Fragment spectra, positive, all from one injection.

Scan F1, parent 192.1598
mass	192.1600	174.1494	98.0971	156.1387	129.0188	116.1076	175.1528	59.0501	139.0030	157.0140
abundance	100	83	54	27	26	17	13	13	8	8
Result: [M+H]+ of C9H21NO3. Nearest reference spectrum Triisopropanolamine, CC(O)CN(CC(C)O)CC(C)O; the fit is partial, so an isomer is as likely. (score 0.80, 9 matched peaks). RT 0.8 min.
Assigned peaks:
- 59.0501 C3H7O+ (loss of C6H15NO2)
- 98.0971 C6H12N+ (loss of C3H10O3)
- 116.1076 C6H14NO+ (loss of C3H8O2)
- 156.1387 C9H18NO+ (loss of 2 H2O)
- 174.1494 C9H20NO2+ (loss of H2O)
- 192.1600 C9H22NO3+ precursor

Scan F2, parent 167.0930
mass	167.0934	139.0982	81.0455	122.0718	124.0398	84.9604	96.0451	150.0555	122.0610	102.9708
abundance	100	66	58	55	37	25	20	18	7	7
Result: Likely formula C7H10N4O ([M+H]+, ion C7H11N4O+). Confidence 0.98. RT 0.8 min.
Ranked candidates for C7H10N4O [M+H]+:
- 41% 4-amino-5-formamidomethyl-2-methylpyrimidine, Cc1ncc(CNC=O)c(N)n1
- 59% not listed
Assigned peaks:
- 81.0455 C4H5N2+ (loss of C3H6N2O)
- 96.0451 C5H6NO+ (loss of C2H5N3)
- 122.0718 C6H8N3+ (loss of CH3NO)
- 139.0982 C6H11N4+ (loss of CO)
- 167.0934 C7H11N4O+ precursor

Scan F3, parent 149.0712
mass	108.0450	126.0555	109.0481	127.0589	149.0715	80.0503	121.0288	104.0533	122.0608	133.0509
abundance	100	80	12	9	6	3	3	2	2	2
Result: The ion is C8H9N2O+. Confidence 0.96. RT 0.8 min.
Assigned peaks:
- 108.0450 C6H6NO+ (loss of C2H3N)
- 149.0715 C8H9N2O+ precursor

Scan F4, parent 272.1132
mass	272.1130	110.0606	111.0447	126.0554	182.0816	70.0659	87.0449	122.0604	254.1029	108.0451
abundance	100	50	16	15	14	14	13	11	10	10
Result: The ion is C12H18NO6+. Confidence 0.98. RT 0.8 min.
Assigned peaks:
- 70.0659 C4H8N+
- 87.0449 C4H7O2+ (loss of C8H11NO4)
- 108.0451 C6H6NO+ (loss of C6H12O5)
- 110.0606 C6H8NO+ (loss of C6H10O5)
- 111.0447 C6H7O2+ (loss of C6H11NO4)
- 122.0604 C7H8NO+ (loss of C5H10O5)
- 126.0554 C6H8NO2+ (loss of C6H10O4)
- 182.0816 C9H12NO3+ (loss of C3H6O3)
- 254.1029 C12H16NO5+ (loss of H2O)
- 272.1130 C12H18NO6+ precursor

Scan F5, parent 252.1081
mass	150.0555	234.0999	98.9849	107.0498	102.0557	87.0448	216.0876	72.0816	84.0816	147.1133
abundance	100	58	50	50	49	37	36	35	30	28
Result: Likely formula C9H17NO7 ([M+H]+, ion C9H18NO7+). Confidence 0.99. RT 0.9 min.
Assigned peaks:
- 72.0816 C4H10N+ (loss of C5H8O7)
- 84.0816 C5H10N+ (loss of C4H8O7)
- 87.0448 C4H7O2+ (loss of C5H11NO5)
- 102.0557 C4H8NO2+ (loss of C5H10O5)
- 107.0498 C7H7O+ (loss of C2H11NO6)
- 150.0555 C8H8NO2+ (loss of CH10O5)
- 216.0876 C9H14NO5+ (loss of 2 H2O)

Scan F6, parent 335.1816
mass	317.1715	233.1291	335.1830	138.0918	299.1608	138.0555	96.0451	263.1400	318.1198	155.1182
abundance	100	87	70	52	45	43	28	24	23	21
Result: Best formula C14H26N2O7 as [M+H]+; not identified further. RT 0.9 min.
Assigned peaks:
- 96.0451 C5H6NO+
- 138.0555 C7H8NO2+ (loss of C7H19NO5)
- 138.0918 C8H12NO+ (loss of C6H15NO6)
- 155.1182 C8H15N2O+ (loss of C6H12O6)
- 233.1291 C13H17N2O2+ (loss of CH10O5)
- 263.1400 C14H19N2O3+ (loss of H8O4)
- 299.1608 C14H23N2O5+ (loss of 2 H2O)
- 317.1715 C14H25N2O6+ (loss of H2O)
- 335.1830 C14H27N2O7+ precursor

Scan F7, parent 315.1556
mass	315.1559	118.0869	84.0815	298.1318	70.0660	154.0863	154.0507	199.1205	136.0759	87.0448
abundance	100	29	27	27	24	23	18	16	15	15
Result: The ion is C14H23N2O6+. Confidence 0.95. RT 0.9 min.
Assigned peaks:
- 70.0660 C4H8N+
- 84.0815 C5H10N+
- 87.0448 C4H7O2+
- 118.0869 C5H12NO2+ (loss of C9H11NO4)
- 136.0759 C8H10NO+ (loss of C6H13NO5)
- 154.0507 C7H8NO3+ (loss of C7H15NO3)
- 154.0863 C8H12NO2+ (loss of C6H11NO4)
- 315.1559 C14H23N2O6+ precursor

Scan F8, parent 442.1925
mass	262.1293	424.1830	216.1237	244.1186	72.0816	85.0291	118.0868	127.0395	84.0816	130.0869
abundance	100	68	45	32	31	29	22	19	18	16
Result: The ion is C17H32NO12+. Confidence 1.00. RT 0.9 min.
Assigned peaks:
- 72.0816 C4H10N+
- 84.0816 C5H10N+
- 85.0291 C4H5O2+
- 118.0868 C5H12NO2+
- 127.0395 C6H7O3+
- 130.0869 C6H12NO2+
- 216.1237 C10H18NO4+
- 244.1186 C11H18NO5+ (loss of C6H14O7)
- 262.1293 C11H20NO6+ (loss of C6H12O6)
- 424.1830 C17H30NO11+ (loss of H2O)

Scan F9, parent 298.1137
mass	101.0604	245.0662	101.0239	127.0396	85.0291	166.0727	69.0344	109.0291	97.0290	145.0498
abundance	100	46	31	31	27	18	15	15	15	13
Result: Likely formula C10H16O9 ([M+NH4]+, ion C10H20NO9+). Confidence 0.97. RT 1.0 min.
Ranked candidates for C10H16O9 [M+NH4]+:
- 28% O=C(O)CCC(=O)OCC1OC(O)C(O)C(O)C1O
- 5% O=C(O)CCC(=O)OC1C(O)C(O)OC(CO)C1O
- 4% O=C(O)CCC(=O)OCC(=O)C(O)C(O)C(O)CO
- 4% O=C(O)CCC(=O)OC1C(O)OC(CO)C(O)C1O
- 3% O=CC(O)C(OC(=O)CCC(=O)O)C(O)C(O)CO
- 56% not listed
Assigned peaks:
- 69.0344 C4H5O+
- 85.0291 C4H5O2+
- 97.0290 C5H5O2+
- 101.0239 C4H5O3+ (loss of C6H15NO6)
- 101.0604 C5H9O2+ (loss of C5H11NO7)
- 109.0291 C6H5O2+ (loss of C4H15NO7)
- 127.0396 C6H7O3+ (loss of C4H13NO6)
- 145.0498 C6H9O4+ (loss of C4H11NO5)
- 166.0727 C5H12NO5+ (loss of C5H8O4)
- 245.0662 C10H13O7+ (loss of 2 H2O + NH3)

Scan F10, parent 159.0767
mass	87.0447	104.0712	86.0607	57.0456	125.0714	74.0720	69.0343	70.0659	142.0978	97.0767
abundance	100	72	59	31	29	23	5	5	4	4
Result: The ion is C6H11N2O3+. Class: Carboxylic acids and derivatives. Confidence 0.98. RT 1.0 min.
Assigned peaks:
- 57.0456 C2H5N2+ (loss of C4H6O3)
- 69.0343 C4H5O+ (loss of C2H6N2O2)
- 70.0659 C4H8N+ (loss of C2H3NO3)
- 86.0607 C4H8NO+ (loss of C2H3NO2)
- 87.0447 C4H7O2+ (loss of C2H4N2O)
- 104.0712 C4H10NO2+ (loss of C2HNO)

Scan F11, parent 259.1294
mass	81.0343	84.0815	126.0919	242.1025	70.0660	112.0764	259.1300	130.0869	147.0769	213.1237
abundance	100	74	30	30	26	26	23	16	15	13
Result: The ion is C11H19N2O5+. Class: Carboxylic acids and derivatives. Confidence 1.00. RT 1.0 min.
Ranked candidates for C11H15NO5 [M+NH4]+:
- 20% O=C(O)CCCC(NCc1ccco1)C(=O)O
- 3% CC(=O)OC(C)C(NCc1ccco1)C(=O)O
- 77% not listed
Assigned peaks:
- 70.0660 C4H8N+ (loss of C7H11NO5)
- 81.0343 C5H5O+ (loss of C6H14N2O4)
- 84.0815 C5H10N+ (loss of C6H9NO5)
- 112.0764 C6H10NO+ (loss of C5H9NO4)
- 126.0919 C7H12NO+ (loss of C4H7NO4)
- 130.0869 C6H12NO2+ (loss of C5H7NO3)
- 147.0769 C5H11N2O3+ (loss of C6H8O2)
- 213.1237 C10H17N2O3+ (loss of CH2O2)
- 259.1300 C11H19N2O5+ precursor

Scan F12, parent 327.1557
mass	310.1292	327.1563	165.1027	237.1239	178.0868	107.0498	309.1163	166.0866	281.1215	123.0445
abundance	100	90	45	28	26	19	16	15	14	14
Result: The ion is C15H23N2O6+. Confidence 0.96. RT 1.0 min.
Assigned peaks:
- 107.0498 C7H7O+
- 123.0445 C7H7O2+
- 165.1027 C9H13N2O+ (loss of C6H10O5)
- 166.0866 C9H12NO2+ (loss of C6H11NO4)
- 178.0868 C10H12NO2+ (loss of C5H11NO4)
- 237.1239 C12H17N2O3+ (loss of C3H6O3)
- 310.1292 C15H20NO6+ (loss of NH3)
- 327.1563 C15H23N2O6+ precursor

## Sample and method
Source: Cyrtopodium glutiniferum
MS platform: Q Exactive Plus
Preparation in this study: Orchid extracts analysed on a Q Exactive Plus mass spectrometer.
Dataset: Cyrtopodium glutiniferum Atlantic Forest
